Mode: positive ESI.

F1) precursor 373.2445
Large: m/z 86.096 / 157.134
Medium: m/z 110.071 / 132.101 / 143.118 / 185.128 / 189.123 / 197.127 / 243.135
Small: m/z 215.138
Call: Ion C17H33N4O5+, likely [M+H]+ of C17H32N4O5; structure open. Estimated probability 0.95. tR 3.1 min.

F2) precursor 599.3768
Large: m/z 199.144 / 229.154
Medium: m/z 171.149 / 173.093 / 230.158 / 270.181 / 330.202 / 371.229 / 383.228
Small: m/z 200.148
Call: Ion C28H51N6O8+, likely [M+H]+ of C28H50N6O8; structure open. Estimated probability 0.91. tR 3.1 min.

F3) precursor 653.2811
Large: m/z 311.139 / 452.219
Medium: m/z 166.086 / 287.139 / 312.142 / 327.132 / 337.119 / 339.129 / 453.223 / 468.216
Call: Level 4: C36H39F3N2O6 | [M+H]+. tR 3.2 min.

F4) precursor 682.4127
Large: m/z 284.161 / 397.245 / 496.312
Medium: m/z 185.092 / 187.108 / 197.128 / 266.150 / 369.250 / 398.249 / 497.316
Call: Ion C32H56N7O9+, likely [M+H]+ of C32H55N7O9; structure open. Estimated probability 0.98. tR 3.2 min.

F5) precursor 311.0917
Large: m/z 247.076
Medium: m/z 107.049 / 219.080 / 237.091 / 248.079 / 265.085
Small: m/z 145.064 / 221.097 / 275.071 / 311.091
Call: Composition C18H15O5+; not identified further. Estimated probability 1.00. tR 3.4 min.

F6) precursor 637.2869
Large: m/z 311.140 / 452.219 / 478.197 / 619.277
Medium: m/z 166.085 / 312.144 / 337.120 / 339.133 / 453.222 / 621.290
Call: Ion C33H41N4O9+, likely [M+H]+ of C33H40N4O9; structure open. Estimated probability 0.94. tR 3.4 min.
Candidates for C33H40N4O9 [M+H]+, with the chance of each: CC1=C(CCC(=O)O)C(=Cc2[nH]c(CC3NC(=O)C(C(O)CO)=C3C)c(C)c2CCC(=O)O)N=C1C=C1NC(=O)C(C)=C1CCO (in silico) (0.06); Cc1c(C=O)[nH]c(Cc2[nH]c3c(c2C)C(=O)C(C(=O)O)C3c2[nH]c(CC3NC(=O)C(CO)C3C)c(C)c2CCC(=O)O)c1CCO (in silico) (0.04); something else (0.90)

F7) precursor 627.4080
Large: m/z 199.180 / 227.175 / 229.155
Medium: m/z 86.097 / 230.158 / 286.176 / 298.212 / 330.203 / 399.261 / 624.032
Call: Ion C30H55N6O8+, likely [M+H]+ of C30H54N6O8; structure open. Estimated probability 0.97. tR 3.5 min.

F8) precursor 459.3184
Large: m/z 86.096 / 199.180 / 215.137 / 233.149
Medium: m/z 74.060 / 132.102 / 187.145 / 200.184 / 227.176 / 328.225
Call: Ion C22H43N4O6+, likely [M+H]+ of C22H42N4O6; structure open. Estimated probability 0.97. tR 3.6 min.

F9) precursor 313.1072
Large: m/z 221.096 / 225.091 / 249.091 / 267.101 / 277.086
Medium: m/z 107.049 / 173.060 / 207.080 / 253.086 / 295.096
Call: Composition C18H17O5+; not identified further. Estimated probability 1.00. tR 3.7 min.

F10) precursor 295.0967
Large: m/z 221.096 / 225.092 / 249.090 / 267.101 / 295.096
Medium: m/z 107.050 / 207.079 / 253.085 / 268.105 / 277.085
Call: Composition C18H15O4+; not identified further. Estimated probability 1.00. tR 3.7 min.

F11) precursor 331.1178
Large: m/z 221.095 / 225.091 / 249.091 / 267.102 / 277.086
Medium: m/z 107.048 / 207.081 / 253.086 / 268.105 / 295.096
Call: Ion C18H19O6+, likely [M+H]+ of C18H18O6; structure open. Estimated probability 1.00. tR 3.7 min.

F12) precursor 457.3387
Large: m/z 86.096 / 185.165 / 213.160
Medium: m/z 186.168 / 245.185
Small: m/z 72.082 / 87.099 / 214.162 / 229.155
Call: Assigned ions: 245.185 C12H25N2O3+, 229.155 C11H21N2O3+, 213.160 C11H21N2O2+, 185.165 C10H21N2O+, 86.096 C5H12N+, 72.082 C4H10N+. Composition C23H45N4O5+; not identified further. Estimated probability 1.00. tR 3.7 min.

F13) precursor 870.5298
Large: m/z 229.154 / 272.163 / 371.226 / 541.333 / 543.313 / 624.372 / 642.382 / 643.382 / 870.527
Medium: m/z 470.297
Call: Unknown. tR 3.8 min.

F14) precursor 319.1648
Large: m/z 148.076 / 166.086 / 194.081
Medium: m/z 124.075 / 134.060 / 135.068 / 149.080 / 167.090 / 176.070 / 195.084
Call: Peaks explained: 194.081 C10H12NO3+, 166.086 C9H12NO2+, 148.076 C9H10NO+. Ion C17H23N2O4+, likely [M+H]+ of C17H22N2O4; structure open. Estimated probability 0.87. tR 3.8 min.

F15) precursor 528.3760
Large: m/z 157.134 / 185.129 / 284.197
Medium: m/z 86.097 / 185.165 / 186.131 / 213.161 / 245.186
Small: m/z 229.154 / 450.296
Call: Ion C26H50N5O6+, likely [M+H]+ of C26H49N5O6; structure open. Estimated probability 0.97. tR 3.8 min.

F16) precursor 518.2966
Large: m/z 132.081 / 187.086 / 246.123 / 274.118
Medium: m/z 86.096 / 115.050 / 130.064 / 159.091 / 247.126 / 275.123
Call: Ion C26H40N5O6+, likely [M+H]+ of C26H39N5O6; structure open. Estimated probability 0.97. tR 3.9 min.

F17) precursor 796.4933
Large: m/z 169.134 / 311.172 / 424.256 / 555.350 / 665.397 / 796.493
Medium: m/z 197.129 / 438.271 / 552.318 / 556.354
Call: No confident match or formula. tR 3.9 min.

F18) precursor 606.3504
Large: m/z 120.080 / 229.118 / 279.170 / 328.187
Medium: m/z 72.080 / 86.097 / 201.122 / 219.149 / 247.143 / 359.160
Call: Ion C30H48N5O8+, likely [M+H]+ of C30H47N5O8; structure open. Estimated probability 0.96. tR 4.0 min.

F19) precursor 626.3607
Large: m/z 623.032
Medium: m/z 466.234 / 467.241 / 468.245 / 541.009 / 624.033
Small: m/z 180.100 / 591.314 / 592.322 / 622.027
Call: Unknown. tR 4.0 min.

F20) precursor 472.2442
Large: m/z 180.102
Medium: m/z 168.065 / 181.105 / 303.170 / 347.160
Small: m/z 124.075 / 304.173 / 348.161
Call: Unknown. tR 4.1 min.

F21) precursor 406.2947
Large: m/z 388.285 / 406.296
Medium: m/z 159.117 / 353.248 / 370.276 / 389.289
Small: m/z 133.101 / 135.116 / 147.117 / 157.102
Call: Fragment formulas: 388.285 C24H38NO3+, 159.117 C12H15+, 147.117 C11H15+. Level 3: related to the [M+H]+ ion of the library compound, COC(=O)CCC(C)C1CCC2C3CC(=O)C4CC(O)CCC4(C)C3CCC12C, with +N -CH (+0.9952 Da). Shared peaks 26, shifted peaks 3. Ion C24H40NO4+, neutral C24H39NO4. The link is tentative. tR 4.1 min.

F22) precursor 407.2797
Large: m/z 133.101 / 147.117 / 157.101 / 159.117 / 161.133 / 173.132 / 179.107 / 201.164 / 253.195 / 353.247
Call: Main product ions: 353.247 C24H33O2+, 179.107 C11H15O2+, 159.117 C12H15+, 133.101 C10H13+. Ion C24H39O5+, likely [M+H]+ of C24H38O5; structure open. Likely class: Steroids and steroid derivatives. Estimated probability 0.98. tR 4.2 min.

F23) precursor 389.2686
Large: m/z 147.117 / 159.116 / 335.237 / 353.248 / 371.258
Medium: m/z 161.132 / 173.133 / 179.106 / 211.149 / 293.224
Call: Fragment formulas: 353.248 C24H33O2+, 335.237 C24H31O+, 159.116 C12H15+, 147.117 C11H15+. Composition C24H37O4+; not identified further. Estimated probability 1.00. tR 4.2 min.

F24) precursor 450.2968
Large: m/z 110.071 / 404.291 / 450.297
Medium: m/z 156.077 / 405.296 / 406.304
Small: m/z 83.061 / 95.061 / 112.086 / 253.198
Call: Ion C24H40N3O5+, likely [M+H]+ of C24H39N3O5; structure open. Estimated probability 0.71. tR 4.2 min.

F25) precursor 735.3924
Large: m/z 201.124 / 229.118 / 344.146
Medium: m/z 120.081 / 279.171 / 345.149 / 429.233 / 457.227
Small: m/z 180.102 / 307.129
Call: Ion C35H55N6O11+, likely [M+H]+ of C35H54N6O11; structure open. Estimated probability 0.97. tR 4.3 min.

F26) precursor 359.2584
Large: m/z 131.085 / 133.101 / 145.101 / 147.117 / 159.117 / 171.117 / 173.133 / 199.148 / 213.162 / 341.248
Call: Composition C23H35O3+; not identified further. Likely class: Steroids and steroid derivatives. Estimated probability 1.00. tR 4.3 min.

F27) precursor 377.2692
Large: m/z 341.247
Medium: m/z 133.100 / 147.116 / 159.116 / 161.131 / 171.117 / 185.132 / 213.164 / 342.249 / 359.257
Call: Composition C23H37O4+; not identified further. Likely class: Steroids and steroid derivatives. Estimated probability 1.00. tR 4.3 min.

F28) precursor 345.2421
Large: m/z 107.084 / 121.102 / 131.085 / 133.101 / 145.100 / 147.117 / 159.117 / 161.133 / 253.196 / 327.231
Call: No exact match. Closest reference: a known compound, CC1(C(=O)O)CCCC2(C)C1CCC13CC(CCC21)C1(CO)OC31 ([M+H-H2O]+ 317.2111), shifted by +28.0313 (+C2H4). 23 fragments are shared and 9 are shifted. That gives C22H33O3+. The scaffold is a hypothesis. tR 4.4 min.

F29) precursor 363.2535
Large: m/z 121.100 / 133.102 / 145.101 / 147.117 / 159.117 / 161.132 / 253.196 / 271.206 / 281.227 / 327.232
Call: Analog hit: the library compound | CC(C=CC(=O)O)C1CCC2C3C(O)CC4CC(O)CCC4(C)C3CCC12C | [M+H]+ | delta -28.0313 | -C2H4. 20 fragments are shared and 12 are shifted. Ion C22H35O4+, neutral C22H34O4. The formula is firmer than the structure. tR 4.4 min.

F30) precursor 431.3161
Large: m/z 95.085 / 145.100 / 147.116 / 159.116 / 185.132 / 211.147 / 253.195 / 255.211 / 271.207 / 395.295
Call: Composition C27H43O4+; not identified further. Likely class: Steroids and steroid derivatives. Estimated probability 1.00. tR 4.5 min.

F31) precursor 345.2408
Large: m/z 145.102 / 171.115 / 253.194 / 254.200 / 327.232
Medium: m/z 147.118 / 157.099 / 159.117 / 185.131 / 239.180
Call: Composition C22H33O3+; not identified further. Estimated probability 1.00. tR 4.8 min.
Candidates, with the chance of each: Dinorhyocholic acid, CC(C(=O)O)C1CCC2C3C(O)C(O)C4CC(O)CCC4(C)C3CCC12C as [M+H-2H2O]+ (0.17); CC1C(=O)OC2CC3C4CCC5CC6OC6CC5(C)C4CCC3(C)C21 as [M+H]+ (0.09); CC1C(=O)OC2CC3C4CCC5CC(O)C(O)CC5(C)C4CCC3(C)C21 as [M+H-H2O]+ (0.07); CC(C(=O)O)C1CCC2C3CC(=O)C45CC4CCC5(C)C3CCC12C as [M+H]+ (0.04); CC1C(=O)OC2CC3C4CCC5CC(=O)CCC5(C)C4CCC3(C)C21 as [M+H]+ (0.04); something else (0.59)

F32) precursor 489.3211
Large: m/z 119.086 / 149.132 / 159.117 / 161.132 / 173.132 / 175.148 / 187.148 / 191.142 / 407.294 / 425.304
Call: Composition C29H45O6+; not identified further. Estimated probability 0.99. tR 4.9 min.

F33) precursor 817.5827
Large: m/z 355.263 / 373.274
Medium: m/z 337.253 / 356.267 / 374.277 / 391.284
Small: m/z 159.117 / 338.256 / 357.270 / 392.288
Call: Composition C48H81O10+; not identified further. Likely class: Steroids and steroid derivatives. Estimated probability 1.00. tR 5.0 min.
Candidates for C24H40O5 [2M+H]+, with the chance of each: cholic acid, CC(CCC(=O)O)C1CCC2C3C(O)CC4CC(O)CCC4(C)C3CC(O)C12C (0.30); something else (0.70)

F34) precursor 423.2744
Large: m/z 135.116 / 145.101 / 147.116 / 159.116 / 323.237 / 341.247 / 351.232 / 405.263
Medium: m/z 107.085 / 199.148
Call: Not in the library, but it fragments like 12-Ketolithocholic acid (CC(CCC(=O)O)C1CCC2C3CCC4CC(O)CCC4(C)C3CC(=O)C12C) offset by +31.9898 = +O2. (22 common, 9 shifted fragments) That gives C24H38O6 ([M+H]+). The link is tentative. tR 5.1 min.

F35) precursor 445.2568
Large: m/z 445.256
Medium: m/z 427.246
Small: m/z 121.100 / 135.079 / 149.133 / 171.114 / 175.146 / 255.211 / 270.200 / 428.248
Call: Fragment formulas: 427.246 C24H36NaO5+, 255.211 C19H27+, 149.133 C11H17+. Composition C24H38NaO6+; not identified further. Estimated probability 0.92. tR 5.1 min.

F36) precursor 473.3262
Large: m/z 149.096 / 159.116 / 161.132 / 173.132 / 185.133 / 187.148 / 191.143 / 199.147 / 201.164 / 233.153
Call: Ion C29H45O5+, likely [M+H]+ of C29H44O5; structure open. Estimated probability 0.86. tR 5.2 min.

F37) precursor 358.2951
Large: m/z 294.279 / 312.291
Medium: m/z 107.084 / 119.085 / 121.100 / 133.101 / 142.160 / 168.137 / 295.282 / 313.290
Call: Fragments: 312.291 C19H38NO2+, 294.279 C19H36NO+, 133.101 C10H13+, 121.100 C9H13+, 119.085 C9H11+. Composition C20H40NO4+; not identified further. Estimated probability 1.00. tR 5.2 min.

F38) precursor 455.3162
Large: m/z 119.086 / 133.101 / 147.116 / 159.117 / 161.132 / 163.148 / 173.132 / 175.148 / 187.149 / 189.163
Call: Main product ions: 187.149 C14H19+, 175.148 C13H19+, 163.148 C12H19+, 161.132 C12H17+, 159.117 C12H15+, 147.116 C11H15+. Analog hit: Asiatic Acid | CC1CCC2(C(=O)O)CCC3(C)C(=CCC4C5(C)CC(O)C(O)C(C)(CO)C5CCC43C)C2C1C | [M+H-H2O]+ | delta -16.0313 | -CH4. 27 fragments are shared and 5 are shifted. Ion formula C29H43O4+. The link is tentative. tR 5.2 min.

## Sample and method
Organism: Mus musculus
Acquired on: maXis
Sex: female
Extract: 50% methanol
Treatment: Salmonella infection
Health: healthy
Method: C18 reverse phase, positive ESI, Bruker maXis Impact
Material: feces
Time: day 10
Dataset: SEED - Mouse Fecal Samples
